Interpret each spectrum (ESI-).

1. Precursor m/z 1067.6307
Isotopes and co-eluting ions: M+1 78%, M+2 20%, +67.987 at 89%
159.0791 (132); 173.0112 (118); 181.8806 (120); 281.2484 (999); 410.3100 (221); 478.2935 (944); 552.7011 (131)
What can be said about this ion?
Unknown. Eluted at 223 s. Collision energy 30.

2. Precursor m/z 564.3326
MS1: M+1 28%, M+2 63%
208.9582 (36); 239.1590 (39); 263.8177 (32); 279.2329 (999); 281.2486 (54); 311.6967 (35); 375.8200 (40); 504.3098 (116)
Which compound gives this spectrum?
Level 3: LPC 18:2 | C26H50NO7P | [M+HCOO]-. Eluted at 223 s. Collision energy 30.
Fragment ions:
- 279.2329 C18H31O2-
- 281.2486 C18H33O2-
- 504.3098 C25H47NO7P- (loss of C2H4O2)

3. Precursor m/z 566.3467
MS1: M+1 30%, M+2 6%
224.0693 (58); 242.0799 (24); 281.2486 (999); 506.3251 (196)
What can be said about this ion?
Likely formula C26H52NO7P ([M+HCOO]-, ion C27H53NO9P-). Likely class: Glycerophospholipids. Eluted at 224 s. Collision energy 30.
Fragment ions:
- 224.0693 C7H15NO5P-
- 281.2486 C18H33O2-
- 506.3251 C25H49NO7P- (loss of C2H4O2)

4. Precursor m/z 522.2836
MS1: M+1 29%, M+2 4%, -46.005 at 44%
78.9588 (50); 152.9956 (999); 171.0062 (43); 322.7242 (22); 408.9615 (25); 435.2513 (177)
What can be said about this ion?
The ion is C24H45NO9P-. Likely class: Glycerophospholipids. Eluted at 225 s. Collision energy 30.
Fragment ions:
- 78.9588 O3P-
- 152.9956 C3H6O5P-
- 171.0062 C3H8O6P-
- 435.2513 C21H40O7P- (loss of C3H5NO2)

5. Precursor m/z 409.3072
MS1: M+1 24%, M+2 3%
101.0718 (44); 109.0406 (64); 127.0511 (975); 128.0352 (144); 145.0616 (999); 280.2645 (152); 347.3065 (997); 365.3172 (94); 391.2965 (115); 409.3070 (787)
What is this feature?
The ion is C23H41N2O4-. Likely class: Carboxylic acids and derivatives. Eluted at 226 s. Collision energy 30.
Fragment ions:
- 101.0718 C4H9N2O-
- 109.0406 C5H5N2O-
- 127.0511 C5H7N2O2-
- 128.0352 C5H6NO3-
- 145.0616 C5H9N2O3-
- 280.2645 C18H34NO-
- 347.3065 C22H39N2O- (loss of CH2O3)
- 365.3172 C22H41N2O2- (loss of CO2)
- 391.2965 C23H39N2O3- (loss of H2O)
- 409.3070 C23H41N2O4- (precursor)

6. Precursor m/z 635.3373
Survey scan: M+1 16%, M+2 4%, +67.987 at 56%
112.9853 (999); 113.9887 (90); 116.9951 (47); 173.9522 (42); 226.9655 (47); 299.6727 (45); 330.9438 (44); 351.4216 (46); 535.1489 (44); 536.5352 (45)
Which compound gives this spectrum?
No annotation. Eluted at 226 s. Collision energy 30.

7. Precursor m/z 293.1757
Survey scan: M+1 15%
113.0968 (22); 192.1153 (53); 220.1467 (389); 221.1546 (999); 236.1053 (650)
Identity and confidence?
Level 4: C17H25O4-. Eluted at 228 s. Collision energy 30.
Fragment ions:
- 220.1467 C14H20O2-•
- 221.1546 C14H21O2- (loss of C3H4O2)
- 236.1053 C13H16O4-•

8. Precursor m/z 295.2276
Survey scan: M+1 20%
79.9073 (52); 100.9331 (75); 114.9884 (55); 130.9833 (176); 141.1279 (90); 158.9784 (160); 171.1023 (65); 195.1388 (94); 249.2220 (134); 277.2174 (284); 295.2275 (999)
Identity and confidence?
The ion is C18H31O3-. Likely class: Fatty Acyls. Eluted at 228 s. Collision energy 30.
Fragment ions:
- 141.1279 C9H17O-
- 171.1023 C9H15O3-
- 195.1388 C12H19O2-
- 249.2220 C17H29O- (loss of CH2O2)
- 277.2174 C18H29O2- (loss of H2O)
- 295.2275 C18H31O3- (precursor)

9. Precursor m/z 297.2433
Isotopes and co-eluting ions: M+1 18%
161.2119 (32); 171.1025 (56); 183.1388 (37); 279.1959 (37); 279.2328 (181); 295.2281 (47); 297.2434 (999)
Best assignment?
The ion is C18H33O3-. Likely class: Fatty Acyls. Eluted at 228 s. Collision energy 30.
Fragment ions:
- 171.1025 C9H15O3-
- 183.1388 C11H19O2-
- 279.2328 C18H31O2- (loss of H2O)
- 297.2434 C18H33O3- (precursor)

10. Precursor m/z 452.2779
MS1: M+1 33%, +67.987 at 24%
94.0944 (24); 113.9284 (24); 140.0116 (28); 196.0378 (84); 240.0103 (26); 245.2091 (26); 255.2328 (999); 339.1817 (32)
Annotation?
LPE 16:0, C21H44NO7P, [M-H]-; lysophosphatidylethanolamine by its class-specific fragments. Eluted at 228 s. Collision energy 30.
Fragment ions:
- 196.0378 C5H11NO5P-
- 255.2328 C16H31O2-

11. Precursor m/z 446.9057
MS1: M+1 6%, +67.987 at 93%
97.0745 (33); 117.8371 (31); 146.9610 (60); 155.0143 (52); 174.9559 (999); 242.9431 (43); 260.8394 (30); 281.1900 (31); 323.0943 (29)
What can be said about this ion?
Unknown. Eluted at 229 s. Collision energy 30.

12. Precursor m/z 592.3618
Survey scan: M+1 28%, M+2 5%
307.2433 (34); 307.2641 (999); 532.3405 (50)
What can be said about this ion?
Fragments are those of a lysophosphatidylcholine. Mass fits LPC 20:2, C28H54NO7P, as [M+HCOO]-. Eluted at 230 s. Collision energy 30.
Fragment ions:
- 307.2641 C20H35O2-
- 532.3405 C27H51NO7P- (loss of C2H4O2)

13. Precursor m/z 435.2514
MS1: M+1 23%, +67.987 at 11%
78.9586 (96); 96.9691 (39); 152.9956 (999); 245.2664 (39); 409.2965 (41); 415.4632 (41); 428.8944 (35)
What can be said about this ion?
The ion is C21H40O7P-. Likely class: Glycerophospholipids. Possibly formed in the source. Eluted at 230 s. Collision energy 30.
Fragment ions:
- 78.9586 O3P-
- 152.9956 C3H6O5P-

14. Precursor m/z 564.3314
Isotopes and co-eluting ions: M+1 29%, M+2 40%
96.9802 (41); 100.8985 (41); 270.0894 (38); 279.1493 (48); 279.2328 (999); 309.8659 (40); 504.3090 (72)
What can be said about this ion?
Lipid: LPC 18:2 (C26H50NO7P, [M+HCOO]-). Eluted at 231 s. Collision energy 30.
Fragment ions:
- 279.2328 C18H31O2-
- 504.3090 C25H47NO7P- (loss of C2H4O2)

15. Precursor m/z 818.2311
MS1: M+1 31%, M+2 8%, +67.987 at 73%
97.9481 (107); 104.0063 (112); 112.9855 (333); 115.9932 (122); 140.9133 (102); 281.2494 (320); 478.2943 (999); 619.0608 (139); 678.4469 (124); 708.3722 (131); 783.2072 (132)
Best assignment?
Unassigned. Eluted at 231 s. Collision energy 30.

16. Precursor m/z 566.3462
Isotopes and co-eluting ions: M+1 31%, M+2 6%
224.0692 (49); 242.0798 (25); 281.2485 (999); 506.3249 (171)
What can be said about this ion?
Likely formula C26H52NO7P ([M+HCOO]-, ion C27H53NO9P-). Likely class: Glycerophospholipids. Eluted at 231 s. Collision energy 30.
Fragment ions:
- 224.0692 C7H15NO5P-
- 281.2485 C18H33O2-
- 506.3249 C25H49NO7P- (loss of C2H4O2)

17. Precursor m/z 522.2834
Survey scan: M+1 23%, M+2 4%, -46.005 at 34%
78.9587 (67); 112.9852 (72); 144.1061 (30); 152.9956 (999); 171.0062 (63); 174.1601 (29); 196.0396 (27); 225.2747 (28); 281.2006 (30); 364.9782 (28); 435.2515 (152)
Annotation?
The ion is C24H45NO9P-. Likely class: Glycerophospholipids. Eluted at 232 s. Collision energy 30.
Fragment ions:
- 78.9587 O3P-
- 152.9956 C3H6O5P-
- 171.0062 C3H8O6P-
- 435.2515 C21H40O7P- (loss of C3H5NO2)

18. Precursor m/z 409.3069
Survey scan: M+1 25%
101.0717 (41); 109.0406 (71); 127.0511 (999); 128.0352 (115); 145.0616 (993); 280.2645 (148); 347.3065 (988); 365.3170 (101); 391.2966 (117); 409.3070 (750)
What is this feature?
The ion is C23H41N2O4-. Likely class: Carboxylic acids and derivatives. Eluted at 233 s. Collision energy 30.
Fragment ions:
- 101.0717 C4H9N2O-
- 109.0406 C5H5N2O-
- 127.0511 C5H7N2O2-
- 128.0352 C5H6NO3-
- 145.0616 C5H9N2O3-
- 280.2645 C18H34NO-
- 347.3065 C22H39N2O- (loss of CH2O3)
- 365.3170 C22H41N2O2- (loss of CO2)
- 391.2966 C23H39N2O3- (loss of H2O)
- 409.3070 C23H41N2O4- (precursor)

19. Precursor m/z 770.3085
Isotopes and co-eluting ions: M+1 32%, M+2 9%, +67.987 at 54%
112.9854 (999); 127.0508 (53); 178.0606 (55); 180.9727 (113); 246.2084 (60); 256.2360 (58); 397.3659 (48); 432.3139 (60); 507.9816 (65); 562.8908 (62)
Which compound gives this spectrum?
Not annotated. Eluted at 234 s. Collision energy 30.

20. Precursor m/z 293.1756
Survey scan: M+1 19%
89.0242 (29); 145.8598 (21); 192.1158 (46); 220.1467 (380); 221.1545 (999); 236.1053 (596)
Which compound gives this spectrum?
Precursor ion composition C17H25O4-; no structure assigned. Eluted at 235 s. Collision energy 30.
Fragment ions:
- 220.1467 C14H20O2-•
- 221.1545 C14H21O2- (loss of C3H4O2)
- 236.1053 C13H16O4-•

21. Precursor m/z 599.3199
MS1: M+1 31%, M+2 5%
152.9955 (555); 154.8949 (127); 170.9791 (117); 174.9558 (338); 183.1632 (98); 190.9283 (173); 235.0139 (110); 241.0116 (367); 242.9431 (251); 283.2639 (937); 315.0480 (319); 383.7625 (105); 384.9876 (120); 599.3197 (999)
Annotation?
Fragments are those of a lysophosphatidylinositol. Mass fits LPI 18:0, C27H53O12P, as [M-H]-. Eluted at 236 s. Collision energy 30.
Fragment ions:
- 152.9955 C3H6O5P-
- 170.9791 C2H3O9-
- 241.0116 C6H10O8P-
- 283.2639 C18H35O2-
- 315.0480 C9H16O10P-
- 599.3197 C27H52O12P- (precursor)

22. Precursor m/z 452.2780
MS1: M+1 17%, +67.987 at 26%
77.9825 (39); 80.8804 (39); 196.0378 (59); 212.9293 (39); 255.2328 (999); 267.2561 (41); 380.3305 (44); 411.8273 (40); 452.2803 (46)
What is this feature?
LPE 16:0, C21H44NO7P, [M-H]-; lysophosphatidylethanolamine by its class-specific fragments. The spectrum gives chain length, not branching or attachment site. Eluted at 236 s. Collision energy 30.
Fragment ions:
- 196.0378 C5H11NO5P-
- 255.2328 C16H31O2-
- 452.2803 C21H43NO7P- (precursor)

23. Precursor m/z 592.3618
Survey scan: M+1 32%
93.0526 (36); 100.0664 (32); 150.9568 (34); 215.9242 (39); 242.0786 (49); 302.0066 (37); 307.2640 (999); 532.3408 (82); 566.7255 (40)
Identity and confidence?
lysophosphatidylcholine; LPC 20:2; C28H54NO7P; [M+HCOO]-. Eluted at 237 s. Collision energy 30.
Fragment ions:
- 242.0786 C7H17NO6P-
- 307.2640 C20H35O2-
- 532.3408 C27H51NO7P- (loss of C2H4O2)

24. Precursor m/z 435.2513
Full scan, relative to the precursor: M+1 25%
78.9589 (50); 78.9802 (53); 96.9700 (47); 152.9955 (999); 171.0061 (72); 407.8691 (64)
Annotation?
Likely formula C21H41O7P ([M-H]-, ion C21H40O7P-). Likely class: Glycerophospholipids. Eluted at 237 s. Collision energy 30.
Fragment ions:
- 78.9589 O3P-
- 96.9700 H2O4P-
- 152.9955 C3H6O5P-
- 171.0061 C3H8O6P-

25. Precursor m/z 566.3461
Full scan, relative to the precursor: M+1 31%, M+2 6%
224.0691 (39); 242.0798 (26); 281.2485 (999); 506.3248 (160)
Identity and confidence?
Likely formula C26H52NO7P ([M+HCOO]-, ion C27H53NO9P-). Likely class: Glycerophospholipids. Eluted at 238 s. Collision energy 30.
Fragment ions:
- 281.2485 C18H33O2-
- 506.3248 C25H49NO7P- (loss of C2H4O2)

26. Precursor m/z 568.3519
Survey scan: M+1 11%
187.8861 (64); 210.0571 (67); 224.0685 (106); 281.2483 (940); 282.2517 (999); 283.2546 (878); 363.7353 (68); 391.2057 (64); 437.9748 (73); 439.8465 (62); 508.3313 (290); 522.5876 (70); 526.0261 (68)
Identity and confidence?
No confident match or formula. Eluted at 239 s. Collision energy 30.

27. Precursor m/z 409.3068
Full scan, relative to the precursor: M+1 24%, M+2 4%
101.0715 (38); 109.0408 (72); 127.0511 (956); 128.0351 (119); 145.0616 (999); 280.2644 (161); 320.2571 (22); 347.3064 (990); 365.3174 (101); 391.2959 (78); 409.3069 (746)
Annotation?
The ion is C23H41N2O4-. Likely class: Carboxylic acids and derivatives. Eluted at 240 s. Collision energy 30.
Fragment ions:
- 109.0408 C5H5N2O-
- 127.0511 C5H7N2O2-
- 128.0351 C5H6NO3-
- 145.0616 C5H9N2O3-
- 280.2644 C18H34NO-
- 347.3064 C22H39N2O- (loss of CH2O3)
- 365.3174 C22H41N2O2- (loss of CO2)
- 391.2959 C23H39N2O3- (loss of H2O)
- 409.3069 C23H41N2O4- (precursor)

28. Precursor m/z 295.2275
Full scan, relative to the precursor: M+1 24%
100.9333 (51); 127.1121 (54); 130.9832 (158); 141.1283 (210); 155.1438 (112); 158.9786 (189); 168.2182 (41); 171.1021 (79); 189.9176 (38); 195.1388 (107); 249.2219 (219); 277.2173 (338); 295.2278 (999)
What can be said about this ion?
The ion is C18H31O3-. Likely class: Fatty Acyls. Eluted at 242 s. Collision energy 30.
Fragment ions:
- 127.1121 C8H15O-
- 141.1283 C9H17O-
- 155.1438 C10H19O-
- 171.1021 C9H15O3-
- 195.1388 C12H19O2-
- 249.2219 C17H29O- (loss of CH2O2)
- 277.2173 C18H29O2- (loss of H2O)
- 295.2278 C18H31O3- (precursor)

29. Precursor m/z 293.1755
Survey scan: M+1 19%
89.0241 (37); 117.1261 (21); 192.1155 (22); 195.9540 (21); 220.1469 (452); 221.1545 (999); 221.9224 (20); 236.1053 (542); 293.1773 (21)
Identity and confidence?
Level 4: C17H25O4-. Eluted at 242 s. Collision energy 30.
Fragment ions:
- 220.1469 C14H20O2-•
- 221.1545 C14H21O2- (loss of C3H4O2)
- 236.1053 C13H16O4-•
- 293.1773 C17H25O4- (precursor)

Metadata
Sample origin: Helicoverpa armigera
MS platform: Thermo Fusion Tribrid Orbitrap
Sample: treatment: artificial diet (control); medium: artificial diet; time: early response (0.5-6 h); material: whole larvae; method: negative mode; sample source: Early
Project: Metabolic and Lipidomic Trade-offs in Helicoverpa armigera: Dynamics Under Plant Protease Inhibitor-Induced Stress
